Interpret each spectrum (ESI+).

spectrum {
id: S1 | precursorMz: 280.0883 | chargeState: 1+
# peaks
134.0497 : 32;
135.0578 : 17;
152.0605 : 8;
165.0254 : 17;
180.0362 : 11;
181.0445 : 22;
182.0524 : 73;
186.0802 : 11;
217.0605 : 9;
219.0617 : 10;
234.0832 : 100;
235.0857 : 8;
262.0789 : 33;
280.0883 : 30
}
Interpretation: Ion C11H14N5O2S+, likely [M+H]+ of C11H13N5O2S; structure open. Class: Imidazopyrimidines. Estimated probability 0.90. Retention time: 224 s.
Annotated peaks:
  165.0254 C6H5N4S+
  180.0362 C6H6N5S+
  181.0445 C8H9N2OS+ loss of C3H5N3O
  234.0832 C10H12N5S+ loss of CH2O2
  262.0789 C11H12N5OS+ loss of H2O
  280.0883 C11H14N5O2S+ precursor
Possible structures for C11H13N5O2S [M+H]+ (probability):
  CSc1nc(NCC=C(C)C(=O)O)c2[nH]cnc2n1 (in silico): 0.22
  not listed: 0.78

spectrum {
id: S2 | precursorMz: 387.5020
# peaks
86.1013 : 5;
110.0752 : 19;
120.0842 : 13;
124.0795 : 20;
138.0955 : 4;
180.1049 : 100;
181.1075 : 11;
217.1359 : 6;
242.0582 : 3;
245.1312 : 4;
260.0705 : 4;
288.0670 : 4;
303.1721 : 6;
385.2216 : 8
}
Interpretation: Unknown. Retention time: 224 s.

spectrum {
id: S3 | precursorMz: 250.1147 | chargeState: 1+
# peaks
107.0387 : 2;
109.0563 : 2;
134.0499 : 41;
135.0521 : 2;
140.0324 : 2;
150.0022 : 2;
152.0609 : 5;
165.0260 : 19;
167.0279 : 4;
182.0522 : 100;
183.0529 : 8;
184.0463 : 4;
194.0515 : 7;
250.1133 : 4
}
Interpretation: Ion C11H16N5S+, likely [M+H]+ of C11H15N5S; structure open. Class: Imidazopyrimidines. Estimated probability 0.98. Retention time: 282 s.
Annotated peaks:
  182.0522 C6H8N5S+ loss of C5H8
  194.0515 C7H8N5S+ loss of C4H8
  250.1133 C11H16N5S+ precursor
Possible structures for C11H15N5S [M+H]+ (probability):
  N-(3-methylbut-2-enyl)-2-methylsulfanyl-7H-purin-6-amine, CSc1nc(NCC=C(C)C)c2[nH]cnc2n1: 0.34
  not listed: 0.66

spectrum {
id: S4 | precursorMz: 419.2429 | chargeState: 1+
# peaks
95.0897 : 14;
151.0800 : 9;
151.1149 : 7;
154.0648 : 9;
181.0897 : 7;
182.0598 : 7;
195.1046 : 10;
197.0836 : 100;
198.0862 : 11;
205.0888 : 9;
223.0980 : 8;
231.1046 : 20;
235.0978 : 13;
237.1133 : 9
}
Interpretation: Ion formula C24H35O6+; adduct and structure open. Class: Prenol lipids. Estimated probability 0.99. Retention time: 417 s.
Annotated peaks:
  195.1046 C11H15O3+
  197.0836 C10H13O4+
  205.0888 C12H13O3+
  223.0980 C12H15O4+
  231.1046 C14H15O3+
  235.0978 C13H15O4+
  237.1133 C13H17O4+

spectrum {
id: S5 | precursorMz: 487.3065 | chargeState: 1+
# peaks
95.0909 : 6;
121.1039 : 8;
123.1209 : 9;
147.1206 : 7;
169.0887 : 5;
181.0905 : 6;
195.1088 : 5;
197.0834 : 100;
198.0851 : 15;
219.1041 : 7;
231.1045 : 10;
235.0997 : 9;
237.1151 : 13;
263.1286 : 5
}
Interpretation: Ion formula C29H43O6+; adduct and structure open. Class: Prenol lipids. Estimated probability 1.00. Retention time: 477 s.
Annotated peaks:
  197.0834 C10H13O4+
  219.1041 C13H15O3+
  231.1045 C14H15O3+
  235.0997 C13H15O4+
  237.1151 C13H17O4+
  263.1286 C15H19O4+

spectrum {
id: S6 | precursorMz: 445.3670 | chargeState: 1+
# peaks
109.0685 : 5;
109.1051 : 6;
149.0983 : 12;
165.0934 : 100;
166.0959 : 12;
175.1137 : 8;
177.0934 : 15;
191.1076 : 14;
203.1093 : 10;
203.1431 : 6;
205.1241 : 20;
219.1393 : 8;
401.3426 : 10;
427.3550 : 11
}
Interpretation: Ion formula C29H49O3+; adduct and structure open. Class: Prenol lipids. Estimated probability 1.00. Retention time: 497 s.
Annotated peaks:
  149.0983 C10H13O+
  165.0934 C10H13O2+
  175.1137 C12H15O+
  177.0934 C11H13O2+
  191.1076 C12H15O2+
  203.1093 C13H15O2+
  205.1241 C13H17O2+
  219.1393 C14H19O2+
  401.3426 C27H45O2+ loss of C2H4O

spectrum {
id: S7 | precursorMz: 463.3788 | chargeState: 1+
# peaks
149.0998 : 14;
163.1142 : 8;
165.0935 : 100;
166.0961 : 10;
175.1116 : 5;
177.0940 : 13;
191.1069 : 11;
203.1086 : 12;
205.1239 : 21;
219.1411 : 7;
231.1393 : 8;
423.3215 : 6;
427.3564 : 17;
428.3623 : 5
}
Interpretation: Ion formula C29H51O4+; adduct and structure open. Another ion of the same compound would help confirm this. Estimated probability 0.92. Retention time: 499 s.
Annotated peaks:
  163.1142 C11H15O+
  165.0935 C10H13O2+
  203.1086 C13H15O2+
  205.1239 C13H17O2+
  219.1411 C14H19O2+
  231.1393 C15H19O2+

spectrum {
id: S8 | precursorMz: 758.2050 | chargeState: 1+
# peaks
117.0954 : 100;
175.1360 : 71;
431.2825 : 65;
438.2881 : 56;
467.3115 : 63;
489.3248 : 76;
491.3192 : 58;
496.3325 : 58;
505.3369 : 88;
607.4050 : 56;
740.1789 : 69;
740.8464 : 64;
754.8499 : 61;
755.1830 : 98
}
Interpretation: Formula C33H41BrF3N7O3 ([M+K]+), rings plus double bonds: 15. No structure assigned. Retention time: 711 s.
Annotated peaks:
  496.3325 C29H40F2N5+
  740.1789 C33H37BrF3KN6O3+•

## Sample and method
Source: Mus musculus
Instrument: impact
Study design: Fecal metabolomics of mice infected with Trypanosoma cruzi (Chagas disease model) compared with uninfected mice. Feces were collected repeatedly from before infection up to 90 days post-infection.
Sample: infection phase: post; treatment: uninfected control; latitude and longitude as deposited: 32.84 N, 117.26 W; time: day 7 post-infection; method: LC-MS C18 positive ESI, maXis Impact; health: healthy; material: feces; extract: 50% methanol
Tags: Chagas, fecal, Trypanosoma cruzi
